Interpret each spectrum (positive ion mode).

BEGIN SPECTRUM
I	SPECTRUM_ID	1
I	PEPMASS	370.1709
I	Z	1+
85.0285[66] "C4H5O2+"
87.0441[16] "C4H7O2+"
89.0597[61] "C4H9O2+"
97.0285[18] "C5H5O2+"
99.0439[12] "C5H7O2+"
103.0390[81] "C4H7O3+"
127.0390[100] "C6H7O3+"
133.0859[36] "C6H13O3+"
145.0496[58] "C6H9O4+"
163.0602[51] "C6H11O5+"
END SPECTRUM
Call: C14H28NO10+; most likely C14H24O10 as [M+NH4]+. No structure assigned. Confidence 0.96. RT = 68 s.
Structure candidates for C14H24O10 [M+NH4]+, most likely first: CCOC1OC(COC(=O)CC(C)(O)CC(=O)O)C(O)C(O)C1O (0.06) | CCOC1OC(CO)C(OC(=O)CC(C)(O)CC(=O)O)C(O)C1O (0.04) | none of these (0.90)

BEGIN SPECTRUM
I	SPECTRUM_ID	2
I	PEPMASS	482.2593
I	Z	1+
69.0338[6] "C4H5O+"
71.0494[6]
85.0285[6] "C4H5O2+"
87.0441[10] "C4H7O2+"
93.0699[7] "C7H9+"
97.0284[14] "C5H5O2+"
115.0390[26] "C5H7O3+"
133.0495[21] "C5H9O4+"
135.1168[17] "C10H15+"
153.1274[100] "C10H17O+"
END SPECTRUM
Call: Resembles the [M+NH4]+ spectrum of a known compound (CC(O)C=CC1C(C)CC(OC2OC(COC3OCC(O)(CO)C3O)C(O)C(O)C2O)CC1(C)C, m/z 524.3065); the precursor differs by -C3H6. Ion C21H40NO11+, neutral C21H36O11. The formula is firmer than the structure. RT = 131 s

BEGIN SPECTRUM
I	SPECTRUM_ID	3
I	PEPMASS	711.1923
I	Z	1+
123.0440[41] "C7H7O2+"
127.0390[100] "C6H7O3+"
135.0440[24] "C8H7O2+"
139.0390[72] "C7H7O3+"
163.0391[49] "C9H7O3+"
247.0602[34] "C13H11O5+"
271.0596[24] "C15H11O5+"
287.0546[26] "C15H11O6+"
289.0704[20] "C15H13O6+"
291.0858[34] "C15H15O6+"
END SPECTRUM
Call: C35H35O16+; most likely C35H34O16 as [M+H]+. No structure assigned. Confidence 0.97. RT = 91 s.
Structure candidates for C35H34O16 [M+H]+, most likely first: Oc1cc(O)c2c(c1)OC(c1ccc(O)c(O)c1)C(OC1OCC(O)C(O)C1O)C2c1c(O)cc(O)c2c1OC(c1ccc(O)c(O)c1)C(O)C2 (in silico) (0.16) | Oc1cc(O)c2c(c1)OC(c1ccc(O)c(O)c1)C(O)C2c1c(OC2OCC(O)C(O)C2O)cc(O)c2c1OC(c1ccc(O)c(O)c1)C(O)C2 (0.06) | none of these (0.78)

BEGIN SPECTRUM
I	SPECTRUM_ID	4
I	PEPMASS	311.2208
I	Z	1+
71.0848[32] "C5H11+"
89.0586[24]
99.0792[30]
109.1011[26] "C8H13+"
125.0960[30] "C8H13O+ loss of C10H18O3"
139.1116[27]
151.1117[27] "C10H15O+ loss of C8H16O3"
163.1117[28] "C11H15O+ loss of C7H16O3"
275.1999[33] "C18H27O2+ loss of 2 H2O"
293.2104[100] "C18H29O3+ loss of H2O"
END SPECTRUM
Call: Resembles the [M+H]+ spectrum of FA 18:2;O (m/z 297.2424); the precursor differs by +O -H2. So [M+H]+ of C18H30O4. Treat the relationship as a lead only. RT = 195 s

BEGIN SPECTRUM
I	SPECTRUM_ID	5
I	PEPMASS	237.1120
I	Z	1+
99.0440[16] "C5H7O2+ loss of C8H10O2"
131.0855[15] "C10H11+ loss of C3H6O4"
157.0648[8] "C11H9O+ loss of C2H8O3"
159.0804[22] "C11H11O+ loss of C2H6O3"
174.0675[14] "C11H10O2+•"
187.0753[10] "C12H11O2+ loss of CH6O2"
189.0909[50] "C12H13O2+ loss of CH4O2"
201.0908[18] "C13H13O2+ loss of 2 H2O"
219.1016[100] "C13H15O3+ loss of H2O"
237.1118[14] "C13H17O4+ precursor"
END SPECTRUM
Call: Ion formula C13H17O4+; adduct and structure open. Confidence 1.00. RT = 121 s

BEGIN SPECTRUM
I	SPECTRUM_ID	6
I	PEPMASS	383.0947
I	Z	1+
73.0286[7] "C3H5O2+"
85.0284[1]
89.0595[4] "C4H9O2+"
133.0860[1] "C6H13O3+"
185.0419[23] "C6H10NaO5+ loss of C9H10O5"
221.0418[16] "C9H10NaO5+ loss of C6H10O5"
252.0733[3]
331.8862[1]
336.7080[1]
383.0944[100] "C15H20NaO10+ precursor"
END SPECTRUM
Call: C15H20NaO10+; most likely C15H20O10 as [M+Na]+. No structure assigned. Confidence 0.98. RT = 38 s.
Structure candidates for C15H20O10 [M+Na]+, most likely first: Benzoic acid + 1O, 2MeO, O-Hex, COc1cc(C(=O)OC2OC(CO)C(O)C(O)C2O)cc(OC)c1O (0.04) | Glucosyringic acid, COc1cc(C(=O)O)cc(OC)c1OC1OC(CO)C(O)C(O)C1O (0.04) | COc1cc(C(=O)OC2OC(CO)C(O)C(O)C2O)cc(O)c1OC (0.03) | none of these (0.89)

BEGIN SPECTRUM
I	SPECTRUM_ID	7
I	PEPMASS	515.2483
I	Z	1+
85.0285[12] "C4H5O2+"
103.0390[16]
107.0856[17] "C8H11+"
127.0391[23]
133.1012[90] "C10H13+"
137.0962[43] "C9H13O+"
145.0496[13] "C6H9O4+"
149.1327[10] "C11H17+"
191.1431[100] "C13H19O+"
209.1539[15] "C13H21O2+"
END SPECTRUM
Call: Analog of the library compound (CC1=C(C=CC(C)OC2OC(CO)C(O)C(O)C2OC2OCC(O)(CO)C2O)C(C)(C)CC(=O)C1); mass difference +12.0000, +C. Ion C25H39O11+, neutral C25H38O11. The formula is firmer than the structure. RT = 149 s

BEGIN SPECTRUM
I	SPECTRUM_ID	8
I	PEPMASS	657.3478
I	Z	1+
83.0856[18] "C6H11+"
97.1012[51] "C7H13+"
107.0854[20] "C8H11+"
125.0960[68] "C8H13O+"
133.1012[17] "C10H13+"
189.1120[52] "C9H17O4+"
227.1278[100] "C12H19O4+"
397.2222[24] "C21H33O7+"
415.2328[18] "C21H35O8+"
469.2430[29] "C24H37O9+ loss of C9H16O4"
END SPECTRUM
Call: C33H53O13+; most likely C33H52O13 as [M+H]+. No structure assigned. Likely class: Carboxylic acids and derivatives. Confidence 0.91. RT = 236 s

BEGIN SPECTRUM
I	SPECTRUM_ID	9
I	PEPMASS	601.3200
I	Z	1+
81.0700[25] "C6H9+"
95.0855[24] "C7H11+"
97.1011[41] "C7H13+"
123.0803[63] "C8H11O+"
125.0960[59] "C8H13O+"
153.0909[30] "C9H13O2+"
189.1120[52] "C9H17O4+"
227.1278[100] "C12H19O4+"
397.2220[27] "C21H33O7+"
413.2169[42] "C21H33O8+ loss of C9H16O4"
END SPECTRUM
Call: C30H49O12+; most likely C30H48O12 as [M+H]+. No structure assigned. Confidence 0.93. RT = 225 s

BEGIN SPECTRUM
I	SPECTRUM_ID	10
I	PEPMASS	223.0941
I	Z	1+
69.0702[1] "C5H9+ loss of C5H7NaO4"
73.0287[26] "C3H5O2+ loss of C7H11NaO2"
89.0597[15] "C4H9O2+ loss of C6H7NaO2"
133.0858[5] "C6H13O3+ loss of C4H3NaO"
155.9749[2]
177.0904[2]
195.1224[2]
200.9722[2]
205.0846[2]
223.0942[100] "C10H16NaO4+ precursor"
END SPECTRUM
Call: Ion formula C10H16NaO4+; adduct and structure open. This ion alone may not settle the call. Confidence 0.95. RT = 87 s

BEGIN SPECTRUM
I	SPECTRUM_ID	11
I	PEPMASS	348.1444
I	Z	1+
221.0962[7] "C16H13O+ loss of C2H9NO5"
225.0910[3]
249.0908[13] "C17H13O2+ loss of CH9NO4"
267.1013[34] "C17H15O3+ loss of CH7NO3"
267.1950[3]
268.1045[2]
277.0854[4]
295.0959[100] "C18H15O4+ loss of 2 H2O + NH3"
296.0991[8]
313.1061[8] "C18H17O5+ loss of H2O + NH3"
END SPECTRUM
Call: Ion formula C18H22NO6+; adduct and structure open. Confidence 0.99. RT = 145 s

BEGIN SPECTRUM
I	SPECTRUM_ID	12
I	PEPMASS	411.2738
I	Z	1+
93.0699[34] "C7H9+"
95.0855[42] "C7H11+"
99.0440[83] "C5H7O2+"
107.0855[34] "C8H11+"
109.0648[36] "C7H9O+"
109.1012[49] "C8H13+"
125.0961[37] "C8H13O+"
183.1381[39] "C11H19O2+"
205.1224[90] "C13H17O2+"
223.1328[100] "C13H19O3+ loss of C10H20O3"
END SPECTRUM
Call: Ion formula C23H39O6+; adduct and structure open. Confidence 0.93. RT = 221 s

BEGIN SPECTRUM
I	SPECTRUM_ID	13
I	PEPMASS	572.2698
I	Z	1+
137.0596[14] "C8H9O2+"
163.0754[10] "C10H11O2+"
167.0703[21] "C9H11O3+"
177.0910[100] "C11H13O2+"
178.0947[8]
181.0495[97] "C9H9O4+"
193.0859[77] "C11H13O3+"
221.1174[31] "C13H17O3+"
249.1123[12] "C14H17O4+"
250.1156[8]
END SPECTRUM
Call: C27H42NO12+; most likely C27H38O12 as [M+NH4]+. No structure assigned. Confidence 0.99. RT = 131 s

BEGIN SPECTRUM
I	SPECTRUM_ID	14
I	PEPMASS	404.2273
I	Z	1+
85.0285[57] "C4H5O2+"
87.0441[47] "C4H7O2+"
89.0597[9] "C4H9O2+"
109.1012[8] "C8H13+"
123.1168[100] "C9H15+"
147.1168[11] "C11H15+"
149.0961[8] "C10H13O+"
189.1273[19] "C13H17O+"
207.1379[54] "C13H19O2+ loss of C6H15NO6"
225.1486[11] "C13H21O3+ loss of C6H13NO5"
END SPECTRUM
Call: C19H34NO8+; most likely C19H30O8 as [M+NH4]+. No structure assigned. Likely class: Prenol lipids. Confidence 0.96. RT = 103 s.
Structure candidates for C19H30O8 [M+NH4]+, most likely first: CC(=O)C=C(O)C1=C(C)CC(OC2OC(CO)C(O)C(O)C2O)CC1(C)C (0.23) | CC(=O)C=CC12OC1(C)CC(OC1OC(CO)C(O)C(O)C1O)CC2(C)C (0.08) | Sonchuionoside C, CC(=O)C=CC1=C(C)C(O)C(OC2OC(CO)C(O)C(O)C2O)CC1(C)C (0.06) | Citroside A, CC(=O)C=C=C1C(C)(C)CC(O)CC1(C)OC1OC(CO)C(O)C(O)C1O (0.04) | none of these (0.59)

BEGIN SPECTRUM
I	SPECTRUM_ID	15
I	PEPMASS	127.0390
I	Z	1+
55.0547[3] "C4H7+ loss of C2O3"
69.0338[5]
81.0337[37] "C5H5O+ loss of CH2O2"
81.0700[8]
83.0493[88] "C5H7O+ loss of CO2"
84.9598[9]
99.0441[3] "C5H7O2+ loss of CO"
109.0285[100] "C6H5O2+ loss of H2O"
110.0317[4]
127.0390[16] "C6H7O3+ precursor"
END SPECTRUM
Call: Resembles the [M+H]+ spectrum of 3-hydroxybenzoic acid (O=C(O)c1cccc(O)c1, m/z 139.0390); the precursor differs by -C. Likely C6H6O3, observed as [M+H]+. Treat the relationship as a lead only. RT = 160 s

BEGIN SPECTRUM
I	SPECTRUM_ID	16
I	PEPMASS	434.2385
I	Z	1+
83.0855[16] "C6H11+"
95.0854[13] "C7H11+"
111.0804[13] "C7H11O+"
123.0803[30] "C8H11O+"
125.0960[14] "C8H13O+"
175.0966[21] "C8H15O4+"
213.1120[100] "C11H17O4+"
227.1275[19] "C12H19O4+"
231.1223[19] "C11H19O5+"
399.2011[45] "C20H31O8+ loss of H2O + NH3"
END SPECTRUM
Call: C20H36NO9+; most likely C20H32O9 as [M+NH4]+. No structure assigned. Confidence 0.99. RT = 172 s

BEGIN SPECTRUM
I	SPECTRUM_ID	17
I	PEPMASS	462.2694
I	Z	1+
55.0547[48] "C4H7+"
59.0496[39] "C3H7O+"
71.0494[38] "C4H7O+"
83.0492[100] "C5H7O+"
99.0441[34] "C5H7O2+"
107.0855[42] "C8H11+"
125.0961[63] "C8H13O+"
143.1067[34] "C8H15O2+"
227.1278[37] "C12H19O4+"
239.1276[50] "C13H19O4+"
END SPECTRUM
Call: C22H40NO9+; most likely C22H36O9 as [M+NH4]+. No structure assigned. Confidence 0.93. RT = 196 s

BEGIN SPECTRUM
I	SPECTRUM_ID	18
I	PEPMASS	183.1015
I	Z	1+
95.0491[76] "C6H7O+ loss of C4H8O2"
95.0854[7] "C7H11+ loss of C3H4O3"
105.0698[5]
113.9636[5]
123.0439[100] "C7H7O2+ loss of C3H8O"
123.0802[21] "C8H11O+ loss of C2H4O2"
124.0473[4]
140.0467[26] "C7H8O3+•"
151.0756[9] "C9H11O2+ loss of CH4O"
155.0702[31] "C8H11O3+ loss of C2H4"
END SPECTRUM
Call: Level 3: related to the [M+H]+ ion of Hydroxytyrosol, OCCc1ccc(O)c(O)c1, with +C2H4 (+28.0313 Da). Ion C10H15O3+, neutral C10H14O3. The link is tentative. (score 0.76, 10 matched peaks). RT = 119 s

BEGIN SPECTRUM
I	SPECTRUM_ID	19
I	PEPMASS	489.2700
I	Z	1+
97.1012[22] "C7H13+"
107.0855[13] "C8H11+"
121.1011[21] "C9H13+"
125.0961[35] "C8H13O+"
163.1118[18] "C11H15O+"
189.1121[27] "C9H17O4+"
213.1119[15] "C11H17O4+"
227.1278[100] "C12H19O4+"
245.1381[67] "C12H21O5+"
471.2588[25] "C24H39O9+ loss of H2O"
END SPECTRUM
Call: Ion formula C24H41O10+; adduct and structure open. Confidence 0.98. RT = 193 s

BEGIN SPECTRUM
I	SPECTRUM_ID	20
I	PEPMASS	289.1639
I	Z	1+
121.0647[78] "C8H9O+ loss of C6H16O5"
139.0753[27] "C8H11O2+ loss of C6H14O4"
147.1168[36] "C11H15+ loss of C3H10O6"
175.1116[32] "C12H15O+ loss of C2H10O5"
193.1222[32] "C12H17O2+ loss of C2H8O4"
199.1116[31] "C14H15O+ loss of H10O5"
211.1329[28] "C12H19O3+ loss of C2H6O3"
217.1224[100] "C14H17O2+ loss of H8O4"
235.1328[62] "C14H19O3+ loss of 3 H2O"
253.1432[32] "C14H21O4+ loss of 2 H2O"
END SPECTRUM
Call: C14H25O6+; most likely C14H24O6 as [M+H]+. No structure assigned. Confidence 0.99. RT = 128 s.
Structure candidates for C14H24O6 [M+H]+, most likely first: 3,10-dihydroxy-4,9-dimethyldodec-6-enedioic acid, CC(CC=CCC(C)C(O)CC(=O)O)C(O)CC(=O)O (0.30) | none of these (0.70)

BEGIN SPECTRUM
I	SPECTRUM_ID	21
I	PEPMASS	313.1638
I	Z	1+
81.0700[27] "C6H9+"
97.0648[56] "C6H9O+"
97.1012[78] "C7H13+"
107.0855[33] "C8H11+"
125.0597[84] "C7H9O2+ loss of C9H16O4"
125.0961[100] "C8H13O+ loss of C8H12O5"
151.0390[29] "C8H7O3+ loss of C8H18O3"
189.1122[94] "C9H17O4+ loss of C7H8O2"
295.1536[48] "C16H23O5+ loss of H2O"
313.1628[25] "C16H25O6+ precursor"
END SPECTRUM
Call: Ion formula C16H25O6+; adduct and structure open. Possibly formed in the source. Confidence 0.98. RT = 162 s

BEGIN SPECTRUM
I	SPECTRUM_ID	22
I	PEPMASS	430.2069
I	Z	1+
89.0597[29] "C4H9O2+"
99.0441[6] "C5H7O2+"
105.0335[10] "C7H5O+"
107.0855[6] "C8H11+"
115.0390[15] "C5H7O3+"
125.0962[7] "C8H13O+"
149.0598[100] "C9H9O2+"
193.0859[16] "C11H13O3+"
203.0912[7] "C9H15O5+"
377.2316[6]
END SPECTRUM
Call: C20H32NO9+; most likely C20H28O9 as [M+NH4]+. No structure assigned. Confidence 0.94. RT = 190 s.
Structure candidates for C20H28O9 [M+NH4]+, most likely first: O=C(CCCC(=O)OCCOCCOC(=O)c1ccccc1)OCCOCCO (in silico) (0.13) | none of these (0.87)

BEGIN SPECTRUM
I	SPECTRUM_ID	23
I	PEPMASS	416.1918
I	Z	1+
89.0597[44] "C4H9O2+"
99.0440[18] "C5H7O2+"
105.0334[9] "C7H5O+"
125.0960[7] "C8H13O+"
133.0859[14] "C6H13O3+"
149.0597[100] "C9H9O2+"
167.0703[19] "C9H11O3+"
181.0495[10] "C9H9O4+"
193.0859[10] "C11H13O3+"
233.1021[7] "C10H17O6+ loss of C9H13NO3"
END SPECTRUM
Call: C19H30NO9+; most likely C19H26O9 as [M+NH4]+. No structure assigned. Likely class: Benzene and substituted derivatives. Confidence 0.93. RT = 179 s.
Structure candidates for C19H26O9 [M+NH4]+, most likely first: O=C(CCC(=O)OCCOCCOC(=O)c1ccccc1)OCCOCCO (in silico) (0.11) | none of these (0.89)

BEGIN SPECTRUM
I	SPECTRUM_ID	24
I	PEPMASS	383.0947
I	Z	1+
73.0287[3] "C3H5O2+"
89.0596[2] "C4H9O2+"
127.0382[1]
133.0858[2] "C6H13O3+"
185.0420[22] "C6H10NaO5+ loss of C9H10O5"
220.0711[1]
221.0422[16] "C9H10NaO5+ loss of C6H10O5"
221.0775[2] "C10H14NaO4+ loss of C5H6O6"
225.1092[2]
383.0942[100] "C15H20NaO10+ precursor"
END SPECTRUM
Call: C15H20NaO10+; most likely C15H20O10 as [M+Na]+. No structure assigned. Confidence 0.99. RT = 59 s.
Structure candidates for C15H20O10 [M+Na]+, most likely first: Benzoic acid + 1O, 2MeO, O-Hex, COc1cc(C(=O)OC2OC(CO)C(O)C(O)C2O)cc(OC)c1O (0.04) | Glucosyringic acid, COc1cc(C(=O)O)cc(OC)c1OC1OC(CO)C(O)C(O)C1O (0.04) | COc1cc(C(=O)OC2OC(CO)C(O)C(O)C2O)cc(O)c1OC (0.03) | none of these (0.89)

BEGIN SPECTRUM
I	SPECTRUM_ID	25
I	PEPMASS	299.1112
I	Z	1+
87.0441[30] "C4H7O2+"
185.0808[18] "C9H13O4+ loss of C5H6O3"
192.0781[26] "C11H12O3+•"
194.0574[100] "C10H10O4+•"
197.0807[29] "C10H13O4+ loss of C4H6O3"
209.0808[43] "C11H13O4+ loss of C3H6O3"
223.0963[19] "C12H15O4+ loss of C2H4O3"
251.0915[31] "C13H15O5+ loss of CH4O2"
263.0913[21] "C14H15O5+ loss of 2 H2O"
299.1099[49] "C14H19O7+ precursor"
END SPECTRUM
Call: Ion formula C14H19O7+; adduct and structure open. Confidence 0.98. RT = 94 s

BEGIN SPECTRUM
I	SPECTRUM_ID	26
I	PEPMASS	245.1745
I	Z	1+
93.0699[16] "C7H9+ loss of C6H16O4"
107.0855[41] "C8H11+ loss of C5H14O4"
109.1012[21] "C8H13+ loss of C5H12O4"
121.1011[24] "C9H13+ loss of C4H12O4"
123.0804[18] "C8H11O+ loss of C5H14O3"
153.0910[15]
163.1481[100] "C12H19+ loss of CH6O4"
191.1430[22] "C13H19O+ loss of 3 H2O"
209.1536[83] "C13H21O2+ loss of 2 H2O"
227.1642[14] "C13H23O3+ loss of H2O"
END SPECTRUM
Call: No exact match. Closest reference: 12-Hydroxy lauric acid, O=C(O)CCCCCCCCCCCO ([M+H]+ 217.1798), shifted by +27.9949 (+CO). Likely C13H24O4, observed as [M+H]+. The formula is firmer than the structure. RT = 125 s

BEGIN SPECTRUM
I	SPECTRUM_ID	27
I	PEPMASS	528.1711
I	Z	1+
81.0336[4]
97.0285[2]
109.0285[3]
125.0596[4]
151.0390[100] "C8H7O3+"
152.0425[3]
169.0495[18] "C8H9O4+"
181.0494[4]
295.0805[11] "C14H15O7+"
313.0908[6] "C14H17O8+"
END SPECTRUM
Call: C23H30NO13+; most likely C23H26O13 as [M+NH4]+. No structure assigned. Likely class: Tannins. Confidence 0.98. RT = 124 s

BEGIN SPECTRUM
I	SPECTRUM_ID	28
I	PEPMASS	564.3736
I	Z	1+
97.1012[64] "C7H13+"
107.0855[24] "C8H11+"
125.0961[100] "C8H13O+"
143.1066[21] "C8H15O2+"
189.1121[66] "C9H17O4+"
227.1277[26] "C12H19O4+"
245.1381[24] "C12H21O5+"
359.2431[31] "C19H35O6+"
369.2271[28]
387.2376[62] "C20H35O7+ loss of C8H19NO3"
END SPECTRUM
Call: C28H54NO10+; most likely C28H50O10 as [M+NH4]+. No structure assigned. Confidence 0.95. RT = 222 s

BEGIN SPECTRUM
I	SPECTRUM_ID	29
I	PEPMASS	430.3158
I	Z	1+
93.0699[40] "C7H9+"
99.0440[57] "C5H7O2+"
107.0855[52] "C8H11+"
123.0804[36] "C8H11O+"
125.0961[100] "C8H13O+"
127.1118[43] "C8H15O+"
155.1066[40] "C9H15O2+"
209.1171[42] "C12H17O3+"
377.2707[77]
395.2821[46]
END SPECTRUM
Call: C23H44NO6+; most likely C23H40O6 as [M+NH4]+. No structure assigned. Confidence 0.92. RT = 198 s

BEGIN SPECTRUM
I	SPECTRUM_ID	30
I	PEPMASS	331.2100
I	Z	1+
81.0700[12] "C6H9+"
83.0856[15] "C6H11+"
97.1012[48] "C7H13+"
107.0855[17] "C8H11+"
125.0961[89] "C8H13O+"
143.1066[14] "C8H15O2+ loss of C9H16O4"
153.0911[13] "C9H13O2+ loss of C8H18O4"
171.1016[26] "C9H15O3+ loss of C8H16O3"
177.1638[13] "C13H21+ loss of C4H10O6"
189.1122[100] "C9H17O4+ loss of C8H14O2"
END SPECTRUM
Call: C17H31O6+; most likely C17H30O6 as [M+H]+. No structure assigned. Confidence 0.96. RT = 209 s.
Structure candidates for C17H30O6 [M+H]+, most likely first: O=C(O)CCCCCCCOC(=O)CCCCCCCC(=O)O (in silico) (0.10) | none of these (0.90)

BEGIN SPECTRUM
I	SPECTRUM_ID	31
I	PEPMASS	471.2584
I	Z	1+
97.1012[44] "C7H13+"
107.0855[28] "C8H11+"
111.0440[28] "C6H7O2+"
125.0960[69] "C8H13O+"
163.1117[46] "C11H15O+"
181.1222[37] "C11H17O2+"
191.1065[35] "C12H15O2+"
227.1276[100] "C12H19O4+"
245.0692[31]
471.2580[27] "C24H39O9+ precursor"
END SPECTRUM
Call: Formula only (level 4): ion C24H39O9+; adduct uncertain. RT = 194 s

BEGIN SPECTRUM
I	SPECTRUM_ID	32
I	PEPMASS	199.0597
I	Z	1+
85.0285[16] "C4H5O2+ loss of C5H6O3"
95.0491[47] "C6H7O+ loss of C3H4O4"
99.0440[16] "C5H7O2+ loss of C4H4O3"
123.0440[31] "C7H7O2+ loss of C2H4O3"
135.0803[22]
139.0752[21]
140.0467[100] "C7H8O3+•"
155.0702[21] "C8H11O3+ loss of CO2"
163.0754[13]
181.0857[15]
END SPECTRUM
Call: Ion formula C9H11O5+; adduct and structure open. Confidence 1.00. RT = 50 s

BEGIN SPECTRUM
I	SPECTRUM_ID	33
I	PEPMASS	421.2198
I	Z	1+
81.0701[8] "C6H9+"
95.0856[8] "C7H11+"
97.1013[7] "C7H13+"
107.0856[7] "C8H11+"
125.0962[12] "C8H13O+"
211.0942[63] "C9H16NaO4+"
217.1429[7] "C11H21O4+"
233.1149[100] "C12H18NaO3+ loss of C9H16O4"
385.2633[7]
421.2171[88] "C21H34NaO7+ precursor"
END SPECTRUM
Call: C21H34NaO7+; most likely C21H34O7 as [M+Na]+. No structure assigned. Confidence 0.94. RT = 205 s

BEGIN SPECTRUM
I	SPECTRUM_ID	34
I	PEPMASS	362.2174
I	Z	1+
85.0285[15] "C4H5O2+"
97.0648[11] "C6H9O+"
111.0804[36] "C7H11O+"
139.0753[16] "C8H11O2+"
139.1118[10] "C9H15O+"
157.0860[100] "C8H13O3+"
167.0703[29] "C9H11O3+ loss of C8H21NO4"
203.1274[14] "C10H19O4+ loss of C7H13NO3"
309.1687[10] "C17H25O5+ loss of 2 H2O + NH3"
327.1802[18] "C17H27O6+ loss of H2O + NH3"
END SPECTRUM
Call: C17H32NO7+; most likely C17H28O7 as [M+NH4]+. No structure assigned. Confidence 0.97. RT = 177 s.
Structure candidates for C17H28O7 [M+NH4]+, most likely first: Monic acid A, CC(=CC(=O)O)CC1OCC(CC2OC2C(C)C(C)O)C(O)C1O (0.28) | none of these (0.72)

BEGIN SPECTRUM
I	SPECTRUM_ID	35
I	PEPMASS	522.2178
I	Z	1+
85.0284[59] "C4H5O2+"
97.0283[19] "C5H5O2+"
103.0389[67] "C4H7O3+"
127.0389[100] "C6H7O3+"
145.0495[63] "C6H9O4+"
163.0602[35] "C6H11O5+"
181.0858[56] "C10H13O3+"
199.0964[36] "C10H15O4+"
265.1065[13] "C14H17O5+"
289.1080[14]
END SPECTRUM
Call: C22H36NO13+; most likely C22H32O13 as [M+NH4]+. No structure assigned. Confidence 0.99. RT = 107 s

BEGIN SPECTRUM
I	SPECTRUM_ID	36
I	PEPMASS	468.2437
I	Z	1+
121.0647[41] "C8H9O+"
147.1168[16] "C11H15+"
175.1116[14] "C12H15O+"
193.1222[18] "C12H17O2+"
199.1116[20] "C14H15O+"
211.1327[20] "C12H19O3+"
217.1223[86] "C14H17O2+"
235.1327[100] "C14H19O3+"
253.1431[98] "C14H21O4+"
271.1532[14] "C14H23O5+ loss of C6H15NO6"
END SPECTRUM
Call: C20H38NO11+; most likely C20H34O11 as [M+NH4]+. No structure assigned. Confidence 0.99. RT = 129 s

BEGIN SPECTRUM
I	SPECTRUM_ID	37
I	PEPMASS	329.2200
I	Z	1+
60.0561[8]
70.0654[17] "C4H8N+"
95.0855[14]
112.0869[10] "C5H10N3+"
116.0706[12] "C5H10NO2+"
137.0961[10] "C9H13O+ loss of C6H16N4O3"
155.1066[45] "C9H15O2+ loss of C6H14N4O2"
158.0924[26] "C6H12N3O2+ loss of C9H17NO2"
175.1190[40] "C6H15N4O2+ loss of C9H14O2"
329.2180[100] "C15H29N4O4+ precursor"
END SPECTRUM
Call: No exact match. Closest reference: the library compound, CCCC=CC(=O)NC(CCCNC(=N)N)C(=O)O ([M+H]+ 271.1765), shifted by +58.0419 (+C3H6O). That gives C15H28N4O4 ([M+H]+). The scaffold is a hypothesis. RT = 128 s

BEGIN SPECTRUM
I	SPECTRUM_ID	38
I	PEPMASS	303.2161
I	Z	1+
71.0494[33] "C4H7O+"
97.0649[54] "C6H9O+"
99.0441[59] "C5H7O2+"
127.1118[46] "C8H15O+ loss of C8H16O4"
137.0598[44] "C8H9O2+ loss of C8H22O3"
155.1068[36] "C9H15O2+ loss of C7H16O3"
163.1118[88] "C11H15O+ loss of C5H16O4"
181.1225[89]
249.1849[100] "C16H25O2+ loss of 3 H2O"
267.1962[90] "C16H27O3+ loss of 2 H2O"
END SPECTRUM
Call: C16H31O5+; most likely C16H30O5 as [M+H]+. No structure assigned. Confidence 0.95. RT = 147 s

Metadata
Source given for the study: environmental samples
Mass spectrometer: Q Exactive
Preparation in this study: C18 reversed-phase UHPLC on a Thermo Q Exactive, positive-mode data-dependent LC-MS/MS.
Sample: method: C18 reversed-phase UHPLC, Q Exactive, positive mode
Dataset: EMP 500 Metabolomics
